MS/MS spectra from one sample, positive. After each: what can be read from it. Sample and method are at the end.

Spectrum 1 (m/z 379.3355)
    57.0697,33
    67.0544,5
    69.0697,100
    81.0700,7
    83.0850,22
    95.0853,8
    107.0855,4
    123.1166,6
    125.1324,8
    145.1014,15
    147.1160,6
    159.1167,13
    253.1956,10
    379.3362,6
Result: Composition C28H43+; not identified further. Estimated probability 1.00. Elutes at 12.0 min.
Peak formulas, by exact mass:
m/z 57.0697 C4H9+
m/z 67.0544 C5H7+
m/z 69.0697 C5H9+
m/z 81.0700 C6H9+
m/z 83.0850 C6H11+
m/z 95.0853 C7H11+
m/z 107.0855 C8H11+
m/z 123.1166 C9H15+
m/z 125.1324 C9H17+
m/z 145.1014 C11H13+
m/z 147.1160 C11H15+
m/z 159.1167 C12H15+
m/z 253.1956 C19H25+
m/z 379.3362 precursor
Ranked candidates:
Ergosterol, CC(C)C(C)C=CC(C)C1CCC2C3=CC=C4CC(O)CCC4(C)C3CCC21C as [M+H-H2O]+, p=26%
CC(C)C(C)C=CC(C)C1CCC2C3C(O)C=C4CC(O)CCC4(C)C3CCC12C as [M+H-2H2O]+, p=8%
CC1=C(C=CC2=CCCC3(C)C2CCC3C(C)C=CC(C)C(C)C)CC(O)CC1 as [M+H-H2O]+, p=4%
ergosta-7,22-diene-3beta,6beta-diol, CC(C)C(C)C=CC(C)C1CCC2C3=CC(O)C4CC(O)CCC4(C)C3CCC21C as [M+H-2H2O]+, p=3%
not listed, p=59%

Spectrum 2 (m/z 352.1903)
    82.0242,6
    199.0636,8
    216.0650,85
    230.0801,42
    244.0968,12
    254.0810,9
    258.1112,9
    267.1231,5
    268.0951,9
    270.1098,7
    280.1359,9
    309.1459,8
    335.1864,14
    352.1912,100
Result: Composition C22H26NO3+; not identified further. Estimated probability 0.99. Elutes at 13.1 min.
Peak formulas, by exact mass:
m/z 216.0650 C12H10NO3+
m/z 230.0801 C13H12NO3+
m/z 244.0968 C14H14NO3+
m/z 254.0810 C15H12NO3+ loss of C7H14
m/z 258.1112 C15H16NO3+ loss of C7H10
m/z 268.0951 C16H14NO3+ loss of C6H12
m/z 335.1864 C22H25NO2+•
m/z 352.1912 precursor

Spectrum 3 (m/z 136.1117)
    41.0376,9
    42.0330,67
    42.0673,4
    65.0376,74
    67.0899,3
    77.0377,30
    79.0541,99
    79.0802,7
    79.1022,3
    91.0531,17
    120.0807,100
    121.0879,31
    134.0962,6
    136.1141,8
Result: Composition C9H14N+; not identified further. Estimated probability 1.00. Elutes at 13.4 min.
Peak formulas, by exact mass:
m/z 41.0376 C3H5+ loss of C6H9N
m/z 42.0330 C2H4N+ loss of C7H10
m/z 65.0376 C5H5+ loss of C4H9N
m/z 77.0377 C6H5+ loss of C3H9N
m/z 79.0541 C6H7+ loss of C3H7N
m/z 91.0531 C7H7+ loss of C2H7N
m/z 120.0807 C8H10N+ loss of CH4
m/z 121.0879 C8H11N+•

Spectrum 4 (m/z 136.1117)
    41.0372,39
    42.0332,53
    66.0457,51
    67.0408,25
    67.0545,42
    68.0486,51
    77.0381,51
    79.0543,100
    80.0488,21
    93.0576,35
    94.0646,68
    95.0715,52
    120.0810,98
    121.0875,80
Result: Composition C9H14N+; not identified further. Estimated probability 0.98. Elutes at 13.8 min.
Peak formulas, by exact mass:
m/z 42.0332 C2H4N+ loss of C7H10
m/z 67.0545 C5H7+ loss of C4H7N
m/z 68.0486 C4H6N+ loss of C5H8
m/z 77.0381 C6H5+ loss of C3H9N
m/z 79.0543 C6H7+ loss of C3H7N
m/z 80.0488 C5H6N+ loss of C4H8
m/z 93.0576 C6H7N+•
m/z 94.0646 C6H8N+ loss of C3H6
m/z 120.0810 C8H10N+ loss of CH4
m/z 121.0875 C8H11N+•

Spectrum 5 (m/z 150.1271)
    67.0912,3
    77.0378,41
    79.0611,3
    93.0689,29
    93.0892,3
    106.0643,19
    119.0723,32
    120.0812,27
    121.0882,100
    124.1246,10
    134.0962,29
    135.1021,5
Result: Composition C10H16N+; not identified further. Estimated probability 1.00. Elutes at 14.7 min.
Peak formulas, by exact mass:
m/z 77.0378 C6H5+ loss of C4H11N
m/z 93.0689 C7H9+ loss of C3H7N
m/z 106.0643 C7H8N+ loss of C3H8
m/z 120.0812 C8H10N+ loss of C2H6
m/z 121.0882 C8H11N+•
m/z 134.0962 C9H12N+ loss of CH4

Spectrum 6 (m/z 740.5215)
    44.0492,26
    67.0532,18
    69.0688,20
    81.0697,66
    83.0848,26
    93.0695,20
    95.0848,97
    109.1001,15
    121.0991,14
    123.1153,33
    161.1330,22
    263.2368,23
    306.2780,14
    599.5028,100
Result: Fragments are those of a phosphatidylethanolamine. Mass fits PE 36:4, C41H74NO8P, as [M+H]+. Only the total of carbons and double bonds is known. Elutes at 14.9 min.
Peak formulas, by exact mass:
m/z 44.0492 C2H6N+
m/z 67.0532 C5H7+
m/z 69.0688 C5H9+
m/z 81.0697 C6H9+
m/z 83.0848 C6H11+
m/z 93.0695 C7H9+
m/z 95.0848 C7H11+
m/z 109.1001 C8H13+
m/z 161.1330 C12H17+
m/z 263.2368 C18H31O+
m/z 306.2780 C20H36NO+
m/z 599.5028 C39H67O4+

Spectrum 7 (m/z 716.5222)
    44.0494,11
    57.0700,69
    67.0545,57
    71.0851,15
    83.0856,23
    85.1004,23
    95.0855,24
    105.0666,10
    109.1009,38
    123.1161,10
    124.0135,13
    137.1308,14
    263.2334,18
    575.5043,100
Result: Level 3: PE 34:2 | C39H74NO8P | [M+H]+. Only the total of carbons and double bonds is known. Elutes at 15.1 min.
Peak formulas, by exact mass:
m/z 44.0494 C2H6N+
m/z 57.0700 C4H9+
m/z 67.0545 C5H7+
m/z 71.0851 C5H11+
m/z 83.0856 C6H11+
m/z 85.1004 C6H13+
m/z 95.0855 C7H11+
m/z 109.1009 C8H13+
m/z 123.1161 C9H15+
m/z 575.5043 C37H67O4+

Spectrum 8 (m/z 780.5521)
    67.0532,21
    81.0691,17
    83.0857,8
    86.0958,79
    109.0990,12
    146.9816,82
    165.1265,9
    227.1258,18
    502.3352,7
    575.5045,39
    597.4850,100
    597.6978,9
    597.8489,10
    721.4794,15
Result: C42H80NNaO8P+; most likely C42H80NO8P as [M+Na]+. No structure assigned. Estimated probability 0.95. Elutes at 15.2 min.
Peak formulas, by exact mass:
m/z 67.0532 C5H7+
m/z 81.0691 C6H9+
m/z 83.0857 C6H11+
m/z 86.0958 C5H12N+
m/z 146.9816 C2H5NaO4P+
m/z 165.1265 C11H17O+
m/z 227.1258 C10H20NaO4+
m/z 721.4794 C39H71NaO8P+ loss of C3H9N

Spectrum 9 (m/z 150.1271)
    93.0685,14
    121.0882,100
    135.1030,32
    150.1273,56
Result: Composition C10H16N+; not identified further. Estimated probability 1.00. Elutes at 17.2 min.
Peak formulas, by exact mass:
m/z 121.0882 C8H11N+•
m/z 150.1273 precursor

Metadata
Source: Aspergillus section Flavi
MS platform: Agilent Quadrupole Time-of-Flight LC/MS
Preparation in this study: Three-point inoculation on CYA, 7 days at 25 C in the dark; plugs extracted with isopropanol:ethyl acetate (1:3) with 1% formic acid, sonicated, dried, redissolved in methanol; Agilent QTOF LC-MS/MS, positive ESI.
Time: 7 days
Material: agar culture plugs
Medium: Czapek yeast agar (CYA)
Extract: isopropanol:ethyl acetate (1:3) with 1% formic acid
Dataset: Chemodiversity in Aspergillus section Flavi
